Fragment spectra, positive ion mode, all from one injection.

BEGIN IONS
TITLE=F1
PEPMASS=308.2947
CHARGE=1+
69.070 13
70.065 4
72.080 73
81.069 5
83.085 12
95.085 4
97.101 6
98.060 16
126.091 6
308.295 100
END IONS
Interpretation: Ion formula C20H38NO+; adduct and structure open. Likely class: Pyrrolidines. (p = 1.00). Eluted at 16.0 min.
Peak assignments: 308.295 precursor; 126.091 C7H12NO+; 98.060 C5H8NO+; 97.101 C7H13+; 95.085 C7H11+; 83.085 C6H11+; 81.069 C6H9+; 72.080 C4H10N+; 70.065 C4H8N+; 69.070 C5H9+

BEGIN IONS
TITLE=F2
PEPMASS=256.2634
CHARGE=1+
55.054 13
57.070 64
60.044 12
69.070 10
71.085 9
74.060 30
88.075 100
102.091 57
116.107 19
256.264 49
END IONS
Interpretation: Neutral formula C16H33NO ([M+H]+); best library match Palmitamide, SMILES CCCCCCCCCCCCCCCC(N)=O. The spectrum does not place double bonds or branches. Eluted at 15.9 min.
Peak assignments: 256.264 precursor; 116.107 C6H14NO+; 102.091 C5H12NO+; 88.075 C4H10NO+; 74.060 C3H8NO+; 71.085 C5H11+; 69.070 C5H9+; 57.070 C4H9+; 55.054 C4H7+

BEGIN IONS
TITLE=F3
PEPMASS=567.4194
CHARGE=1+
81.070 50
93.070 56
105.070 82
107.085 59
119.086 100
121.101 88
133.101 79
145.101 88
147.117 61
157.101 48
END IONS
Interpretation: Ion formula C40H55O2+; adduct and structure open. Likely class: Prenol lipids. (p = 1.00). Eluted at 15.9 min.
Peak assignments: 157.101 C12H13+; 147.117 C11H15+; 145.101 C11H13+; 133.101 C10H13+; 121.101 C9H13+; 119.086 C9H11+; 107.085 C8H11+; 105.070 C8H9+; 93.070 C7H9+; 81.070 C6H9+

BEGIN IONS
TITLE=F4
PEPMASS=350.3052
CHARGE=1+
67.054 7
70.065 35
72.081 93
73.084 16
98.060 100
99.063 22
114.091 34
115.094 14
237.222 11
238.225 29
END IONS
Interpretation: Likely formula C22H39NO2 ([M+H]+, ion C22H40NO2+). (p = 0.92). Eluted at 15.6 min.
Peak assignments: 237.222 C16H29O+; 114.091 C6H12NO+; 98.060 C5H8NO+; 72.081 C4H10N+; 70.065 C4H8N+; 67.054 C5H7+

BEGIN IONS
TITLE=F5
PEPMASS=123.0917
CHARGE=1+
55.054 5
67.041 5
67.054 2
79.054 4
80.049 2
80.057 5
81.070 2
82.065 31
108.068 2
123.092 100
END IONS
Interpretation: Formula C7H10N2, ion [M+H]+. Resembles 2,3,5-Trimethylpyrazine (Cc1cnc(C)c(C)n1) but not peak for peak; possibly an isomer. Eluted at 16.3 min.
Peak assignments: 123.092 precursor; 82.065 C5H8N+; 80.049 C5H6N+; 55.054 C4H7+

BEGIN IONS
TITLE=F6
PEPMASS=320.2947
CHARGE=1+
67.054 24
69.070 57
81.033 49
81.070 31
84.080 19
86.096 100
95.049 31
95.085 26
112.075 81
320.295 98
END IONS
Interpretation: Ion formula C21H38NO+; adduct and structure open. (p = 1.00). Eluted at 16.1 min.
Peak assignments: 320.295 precursor; 112.075 C6H10NO+; 95.085 C7H11+; 95.049 C6H7O+; 86.096 C5H12N+; 84.080 C5H10N+; 81.070 C6H9+; 81.033 C5H5O+; 69.070 C5H9+; 67.054 C5H7+

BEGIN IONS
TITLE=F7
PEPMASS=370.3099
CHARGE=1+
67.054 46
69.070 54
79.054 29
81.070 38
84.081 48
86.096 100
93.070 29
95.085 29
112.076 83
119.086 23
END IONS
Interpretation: Ion formula C25H40NO+; adduct and structure open. Likely class: Piperidines. (p = 0.99). Eluted at 15.8 min.
Peak assignments: 119.086 C9H11+; 112.076 C6H10NO+; 95.085 C7H11+; 93.070 C7H9+; 86.096 C5H12N+; 84.081 C5H10N+; 81.070 C6H9+; 79.054 C6H7+; 69.070 C5H9+; 67.054 C5H7+

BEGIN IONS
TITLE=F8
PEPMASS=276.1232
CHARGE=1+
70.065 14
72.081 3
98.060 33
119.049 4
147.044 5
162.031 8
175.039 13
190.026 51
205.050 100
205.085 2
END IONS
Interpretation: Ion formula C15H18NO4+; adduct and structure open. (p = 1.00). Eluted at 15.4 min.
Peak assignments: 205.050 C11H9O4+; 190.026 C10H6O4+•; 175.039 C10H7O3+; 147.044 C9H7O2+; 98.060 C5H8NO+; 70.065 C4H8N+

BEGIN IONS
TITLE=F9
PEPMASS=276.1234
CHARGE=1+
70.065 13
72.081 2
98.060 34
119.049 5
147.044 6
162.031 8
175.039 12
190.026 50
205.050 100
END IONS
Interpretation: Ion formula C15H18NO4+; adduct and structure open. May be an in-source fragment. (p = 1.00). Eluted at 15.7 min.
Peak assignments: 205.050 C11H9O4+; 190.026 C10H6O4+•; 175.039 C10H7O3+; 147.044 C9H7O2+; 119.049 C8H7O+; 98.060 C5H8NO+; 70.065 C4H8N+

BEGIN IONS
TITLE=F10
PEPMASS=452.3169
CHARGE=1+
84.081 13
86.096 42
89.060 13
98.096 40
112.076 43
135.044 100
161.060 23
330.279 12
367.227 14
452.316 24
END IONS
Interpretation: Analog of Piperchabamide c (O=C(C=CC=CCCCCCCC=Cc1ccc2c(c1)OCO2)N1CCCCC1); mass difference +56.0626, +C4H8. (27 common, 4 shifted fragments) That gives C29H41NO3 ([M+H]+). The scaffold is a hypothesis. Eluted at 15.9 min.
Peak assignments: 452.316 precursor; 367.227 C24H31O3+; 161.060 C10H9O2+; 135.044 C8H7O2+; 112.076 C6H10NO+; 98.096 C6H12N+; 86.096 C5H12N+; 84.081 C5H10N+

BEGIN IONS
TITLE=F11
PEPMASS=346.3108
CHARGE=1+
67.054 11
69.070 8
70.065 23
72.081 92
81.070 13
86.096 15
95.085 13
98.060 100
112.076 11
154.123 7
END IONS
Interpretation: Ion formula C23H40NO+; adduct and structure open. (p = 0.98). Eluted at 15.9 min.
Peak assignments: 154.123 C9H16NO+; 112.076 C6H10NO+; 98.060 C5H8NO+; 95.085 C7H11+; 86.096 C5H12N+; 81.070 C6H9+; 72.081 C4H10N+; 70.065 C4H8N+; 69.070 C5H9+; 67.054 C5H7+

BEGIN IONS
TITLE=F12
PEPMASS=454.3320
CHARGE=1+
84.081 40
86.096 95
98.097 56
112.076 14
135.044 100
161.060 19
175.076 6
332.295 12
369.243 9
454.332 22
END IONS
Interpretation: Ion formula C29H44NO3+; adduct and structure open. Likely class: Benzodioxoles. (p = 1.00). Eluted at 16.2 min.
Peak assignments: 454.332 precursor; 369.243 C24H33O3+; 332.295 C22H38NO+; 175.076 C11H11O2+; 161.060 C10H9O2+; 135.044 C8H7O2+; 112.076 C6H10NO+; 98.097 C6H12N+; 86.096 C5H12N+; 84.081 C5H10N+

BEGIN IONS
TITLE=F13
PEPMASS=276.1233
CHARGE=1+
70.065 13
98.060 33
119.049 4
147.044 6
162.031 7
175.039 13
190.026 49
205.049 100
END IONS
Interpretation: Ion formula C15H18NO4+; adduct and structure open. (p = 1.00). Eluted at 15.9 min.
Peak assignments: 205.049 C11H9O4+; 190.026 C10H6O4+•; 175.039 C10H7O3+; 147.044 C9H7O2+; 98.060 C5H8NO+; 70.065 C4H8N+

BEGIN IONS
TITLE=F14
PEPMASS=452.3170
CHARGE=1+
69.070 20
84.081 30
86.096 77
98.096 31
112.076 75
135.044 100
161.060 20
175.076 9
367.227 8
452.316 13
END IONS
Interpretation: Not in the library, but it fragments like Piperchabamide c (O=C(C=CC=CCCCCCCC=Cc1ccc2c(c1)OCO2)N1CCCCC1) offset by +56.0626 = +C4H8. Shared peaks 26, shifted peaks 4. Formula C29H41NO3, [M+H]+. The link is tentative. Eluted at 15.9 min.
Peak assignments: 452.316 precursor; 367.227 C24H31O3+; 175.076 C11H11O2+; 161.060 C10H9O2+; 135.044 C8H7O2+; 112.076 C6H10NO+; 98.096 C6H12N+; 86.096 C5H12N+; 84.081 C5H10N+; 69.070 C5H9+

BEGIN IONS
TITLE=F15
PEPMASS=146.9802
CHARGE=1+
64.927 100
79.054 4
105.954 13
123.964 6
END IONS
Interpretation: No confident match or formula. Eluted at 15.9 min.

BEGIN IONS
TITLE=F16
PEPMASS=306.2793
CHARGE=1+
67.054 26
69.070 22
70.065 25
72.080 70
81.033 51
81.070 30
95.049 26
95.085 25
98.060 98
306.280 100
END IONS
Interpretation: Ion formula C20H36NO+; adduct and structure open. (p = 1.00). Eluted at 15.5 min.
Peak assignments: 306.280 precursor; 98.060 C5H8NO+; 95.085 C7H11+; 95.049 C6H7O+; 81.070 C6H9+; 81.033 C5H5O+; 72.080 C4H10N+; 70.065 C4H8N+; 69.070 C5H9+; 67.054 C5H7+

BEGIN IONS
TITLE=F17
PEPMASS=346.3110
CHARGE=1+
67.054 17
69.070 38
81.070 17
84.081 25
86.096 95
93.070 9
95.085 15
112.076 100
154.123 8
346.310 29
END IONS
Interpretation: Ion formula C23H40NO+; adduct and structure open. Likely class: Piperidines. (p = 1.00). Eluted at 16.1 min.
Peak assignments: 346.310 precursor; 154.123 C9H16NO+; 112.076 C6H10NO+; 95.085 C7H11+; 93.070 C7H9+; 86.096 C5H12N+; 84.081 C5H10N+; 81.070 C6H9+; 69.070 C5H9+; 67.054 C5H7+

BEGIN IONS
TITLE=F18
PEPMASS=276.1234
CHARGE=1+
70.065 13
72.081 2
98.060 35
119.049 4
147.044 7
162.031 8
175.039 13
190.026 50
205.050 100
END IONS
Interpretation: Ion formula C15H18NO4+; adduct and structure open. (p = 1.00). Eluted at 15.6 min.
Peak assignments: 205.050 C11H9O4+; 190.026 C10H6O4+•; 175.039 C10H7O3+; 147.044 C9H7O2+; 98.060 C5H8NO+; 70.065 C4H8N+

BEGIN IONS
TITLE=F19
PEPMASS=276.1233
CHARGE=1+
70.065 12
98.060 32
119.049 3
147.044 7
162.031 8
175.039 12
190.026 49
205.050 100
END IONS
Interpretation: Ion formula C15H18NO4+; adduct and structure open. (p = 1.00). Eluted at 16.1 min.
Peak assignments: 205.050 C11H9O4+; 190.026 C10H6O4+•; 175.039 C10H7O3+; 147.044 C9H7O2+; 98.060 C5H8NO+; 70.065 C4H8N+

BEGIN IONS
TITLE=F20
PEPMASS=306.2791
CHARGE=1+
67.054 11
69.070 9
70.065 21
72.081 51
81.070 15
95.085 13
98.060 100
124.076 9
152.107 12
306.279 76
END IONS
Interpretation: Ion formula C20H36NO+; adduct and structure open. Likely class: Pyrrolidines. (p = 1.00). Eluted at 15.7 min.
Peak assignments: 306.279 precursor; 152.107 C9H14NO+; 124.076 C7H10NO+; 98.060 C5H8NO+; 95.085 C7H11+; 81.070 C6H9+; 72.081 C4H10N+; 70.065 C4H8N+; 69.070 C5H9+; 67.054 C5H7+

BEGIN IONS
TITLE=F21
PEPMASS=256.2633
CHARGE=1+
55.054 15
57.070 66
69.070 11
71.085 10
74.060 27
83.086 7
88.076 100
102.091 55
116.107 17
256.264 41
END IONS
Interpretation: [M+H]+ of Palmitamide (C16H33NO); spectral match. CCCCCCCCCCCCCCCC(N)=O Shorthand FA 16:0 amide. Chain, branch and double-bond positions are not determined. (Lipids and lipid-like molecules / Fatty Acyls). Eluted at 15.4 min.
Peak assignments: 256.264 precursor; 116.107 C6H14NO+; 102.091 C5H12NO+; 88.076 C4H10NO+; 83.086 C6H11+; 74.060 C3H8NO+; 71.085 C5H11+; 69.070 C5H9+; 57.070 C4H9+; 55.054 C4H7+

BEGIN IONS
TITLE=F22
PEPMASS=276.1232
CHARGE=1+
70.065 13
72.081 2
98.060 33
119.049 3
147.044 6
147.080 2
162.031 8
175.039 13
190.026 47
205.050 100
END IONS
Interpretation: Ion formula C15H18NO4+; adduct and structure open. (p = 1.00). Eluted at 15.9 min.
Peak assignments: 205.050 C11H9O4+; 190.026 C10H6O4+•; 175.039 C10H7O3+; 147.044 C9H7O2+; 98.060 C5H8NO+; 70.065 C4H8N+

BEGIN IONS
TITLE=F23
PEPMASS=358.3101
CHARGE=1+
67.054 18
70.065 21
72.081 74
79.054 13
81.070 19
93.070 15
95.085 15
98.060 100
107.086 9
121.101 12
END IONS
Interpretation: Ion formula C24H40NO+; adduct and structure open. (p = 0.92). Eluted at 15.8 min.
Peak assignments: 121.101 C9H13+; 107.086 C8H11+; 98.060 C5H8NO+; 95.085 C7H11+; 93.070 C7H9+; 81.070 C6H9+; 79.054 C6H7+; 72.081 C4H10N+; 70.065 C4H8N+; 67.054 C5H7+

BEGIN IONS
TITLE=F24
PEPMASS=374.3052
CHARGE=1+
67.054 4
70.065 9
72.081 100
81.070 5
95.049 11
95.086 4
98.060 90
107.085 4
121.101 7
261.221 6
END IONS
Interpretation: Ion formula C24H40NO2+; adduct and structure open. (p = 1.00). Eluted at 15.9 min.
Peak assignments: 261.221 C18H29O+; 121.101 C9H13+; 107.085 C8H11+; 98.060 C5H8NO+; 95.086 C7H11+; 95.049 C6H7O+; 81.070 C6H9+; 72.081 C4H10N+; 70.065 C4H8N+; 67.054 C5H7+

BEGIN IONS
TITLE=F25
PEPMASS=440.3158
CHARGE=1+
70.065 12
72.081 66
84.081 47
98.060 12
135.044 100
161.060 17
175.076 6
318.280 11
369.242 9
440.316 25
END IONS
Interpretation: Ion formula C28H42NO3+; adduct and structure open. (p = 1.00). Eluted at 15.8 min.
Peak assignments: 440.316 precursor; 369.242 C24H33O3+; 318.280 C21H36NO+; 175.076 C11H11O2+; 161.060 C10H9O2+; 135.044 C8H7O2+; 98.060 C5H8NO+; 84.081 C5H10N+; 72.081 C4H10N+; 70.065 C4H8N+

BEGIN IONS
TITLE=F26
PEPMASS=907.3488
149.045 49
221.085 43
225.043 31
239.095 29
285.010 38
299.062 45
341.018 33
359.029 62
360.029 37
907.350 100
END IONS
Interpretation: Unknown. Eluted at 16.0 min.

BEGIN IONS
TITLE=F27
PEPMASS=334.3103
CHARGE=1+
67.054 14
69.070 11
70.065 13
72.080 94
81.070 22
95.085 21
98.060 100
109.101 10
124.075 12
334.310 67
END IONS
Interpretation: Ion formula C22H40NO+; adduct and structure open. Likely class: Pyrrolidines. (p = 1.00). Eluted at 16.1 min.
Peak assignments: 334.310 precursor; 124.075 C7H10NO+; 109.101 C8H13+; 98.060 C5H8NO+; 95.085 C7H11+; 81.070 C6H9+; 72.080 C4H10N+; 70.065 C4H8N+; 69.070 C5H9+; 67.054 C5H7+

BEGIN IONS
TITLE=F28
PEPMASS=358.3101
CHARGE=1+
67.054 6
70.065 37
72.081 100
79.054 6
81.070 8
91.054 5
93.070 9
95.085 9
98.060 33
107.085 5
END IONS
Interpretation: Ion formula C24H40NO+; adduct and structure open. (p = 0.92). Eluted at 15.9 min.
Peak assignments: 107.085 C8H11+; 98.060 C5H8NO+; 95.085 C7H11+; 93.070 C7H9+; 91.054 C7H7+; 81.070 C6H9+; 79.054 C6H7+; 72.081 C4H10N+; 70.065 C4H8N+; 67.054 C5H7+

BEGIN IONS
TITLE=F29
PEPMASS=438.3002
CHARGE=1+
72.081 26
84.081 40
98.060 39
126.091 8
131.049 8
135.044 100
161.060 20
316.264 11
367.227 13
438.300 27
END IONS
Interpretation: Ion formula C28H40NO3+; adduct and structure open. (p = 0.95). Eluted at 15.4 min.
Peak assignments: 438.300 precursor; 367.227 C24H31O3+; 316.264 C21H34NO+; 161.060 C10H9O2+; 135.044 C8H7O2+; 131.049 C9H7O+; 126.091 C7H12NO+; 98.060 C5H8NO+; 84.081 C5H10N+; 72.081 C4H10N+

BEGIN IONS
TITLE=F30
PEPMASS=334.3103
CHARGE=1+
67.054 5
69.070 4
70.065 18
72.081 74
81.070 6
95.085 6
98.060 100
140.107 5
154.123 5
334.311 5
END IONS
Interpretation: Ion formula C22H40NO+; adduct and structure open. (p = 1.00). Eluted at 16.3 min.
Peak assignments: 334.311 precursor; 154.123 C9H16NO+; 140.107 C8H14NO+; 98.060 C5H8NO+; 95.085 C7H11+; 81.070 C6H9+; 72.081 C4H10N+; 70.065 C4H8N+; 67.054 C5H7+

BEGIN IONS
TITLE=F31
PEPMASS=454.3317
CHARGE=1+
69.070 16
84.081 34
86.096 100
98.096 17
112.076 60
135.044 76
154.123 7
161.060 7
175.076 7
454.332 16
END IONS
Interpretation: Ion formula C29H44NO3+; adduct and structure open. Likely class: Benzodioxoles. (p = 1.00). Eluted at 16.1 min.
Peak assignments: 454.332 precursor; 175.076 C11H11O2+; 161.060 C10H9O2+; 154.123 C9H16NO+; 135.044 C8H7O2+; 112.076 C6H10NO+; 98.096 C6H12N+; 86.096 C5H12N+; 84.081 C5H10N+; 69.070 C5H9+

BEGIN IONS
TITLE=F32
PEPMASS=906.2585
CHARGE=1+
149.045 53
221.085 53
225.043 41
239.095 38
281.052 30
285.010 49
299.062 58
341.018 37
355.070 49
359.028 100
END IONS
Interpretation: Unassigned. Eluted at 15.7 min.

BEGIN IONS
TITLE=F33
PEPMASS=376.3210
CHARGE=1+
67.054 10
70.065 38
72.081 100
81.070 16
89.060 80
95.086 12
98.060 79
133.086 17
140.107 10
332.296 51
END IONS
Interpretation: Ion formula C24H42NO2+; adduct and structure open. (p = 0.99). Eluted at 15.5 min.
Peak assignments: 332.296 C22H38NO+; 140.107 C8H14NO+; 98.060 C5H8NO+; 95.086 C7H11+; 81.070 C6H9+; 72.081 C4H10N+; 70.065 C4H8N+; 67.054 C5H7+

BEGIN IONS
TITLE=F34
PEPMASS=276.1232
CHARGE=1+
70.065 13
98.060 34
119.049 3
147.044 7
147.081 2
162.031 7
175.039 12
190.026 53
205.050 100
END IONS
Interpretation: Ion formula C15H18NO4+; adduct and structure open. (p = 1.00). Eluted at 16.2 min.
Peak assignments: 205.050 C11H9O4+; 190.026 C10H6O4+•; 175.039 C10H7O3+; 147.044 C9H7O2+; 98.060 C5H8NO+; 70.065 C4H8N+

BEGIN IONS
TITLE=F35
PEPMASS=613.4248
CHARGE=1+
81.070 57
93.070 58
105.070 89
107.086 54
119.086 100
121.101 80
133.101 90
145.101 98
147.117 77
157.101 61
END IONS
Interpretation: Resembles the [M+H]+ spectrum of Astaxanthin (CC(C=CC=C(C)C=CC1C(C)C(=O)C(=O)CC1(C)C)=CC=CC=C(C)C=CC=C(C)C=CC1C(C)C(=O)C(=O)CC1(C)C, m/z 597.3938); the precursor differs by +CH4. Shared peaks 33, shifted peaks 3. Formula C41H56O4, [M+H]+. The scaffold is a hypothesis. Eluted at 16.0 min.
Peak assignments: 157.101 C12H13+; 147.117 C11H15+; 145.101 C11H13+; 133.101 C10H13+; 121.101 C9H13+; 119.086 C9H11+; 107.086 C8H11+; 105.070 C8H9+; 93.070 C7H9+; 81.070 C6H9+

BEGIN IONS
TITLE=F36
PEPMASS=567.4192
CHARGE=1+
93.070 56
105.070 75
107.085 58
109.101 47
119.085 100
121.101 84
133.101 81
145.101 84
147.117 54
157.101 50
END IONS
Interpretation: Ion formula C40H55O2+; adduct and structure open. Likely class: Prenol lipids. (p = 1.00). Eluted at 15.9 min.
Peak assignments: 157.101 C12H13+; 147.117 C11H15+; 145.101 C11H13+; 133.101 C10H13+; 121.101 C9H13+; 119.085 C9H11+; 109.101 C8H13+; 107.085 C8H11+; 105.070 C8H9+; 93.070 C7H9+

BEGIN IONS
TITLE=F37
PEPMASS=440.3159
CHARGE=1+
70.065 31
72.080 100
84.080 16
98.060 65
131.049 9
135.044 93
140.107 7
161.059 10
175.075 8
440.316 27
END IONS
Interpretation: Ion formula C28H42NO3+; adduct and structure open. Likely class: Benzodioxoles. (p = 1.00). Eluted at 15.7 min.
Peak assignments: 440.316 precursor; 175.075 C11H11O2+; 161.059 C10H9O2+; 140.107 C8H14NO+; 135.044 C8H7O2+; 131.049 C9H7O+; 98.060 C5H8NO+; 84.080 C5H10N+; 72.080 C4H10N+; 70.065 C4H8N+

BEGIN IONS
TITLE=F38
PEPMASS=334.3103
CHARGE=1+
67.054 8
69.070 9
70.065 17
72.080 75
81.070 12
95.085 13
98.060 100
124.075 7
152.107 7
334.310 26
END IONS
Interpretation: Ion formula C22H40NO+; adduct and structure open. Likely class: Pyrrolidines. (p = 1.00). Eluted at 16.2 min.
Peak assignments: 334.310 precursor; 152.107 C9H14NO+; 124.075 C7H10NO+; 98.060 C5H8NO+; 95.085 C7H11+; 81.070 C6H9+; 72.080 C4H10N+; 70.065 C4H8N+; 69.070 C5H9+; 67.054 C5H7+

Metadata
Sample origin: Piper
MS platform: Orbitrap ID-X
Preparation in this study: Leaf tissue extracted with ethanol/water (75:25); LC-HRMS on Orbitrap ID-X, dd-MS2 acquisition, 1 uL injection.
Run details: method: LC-HRMS Orbitrap ID-X, dd-MS2, 1 uL injection; extract: ethanol/water 75:25; material: leaf
Project: Piper Plants LC-HRMS Screening
Repository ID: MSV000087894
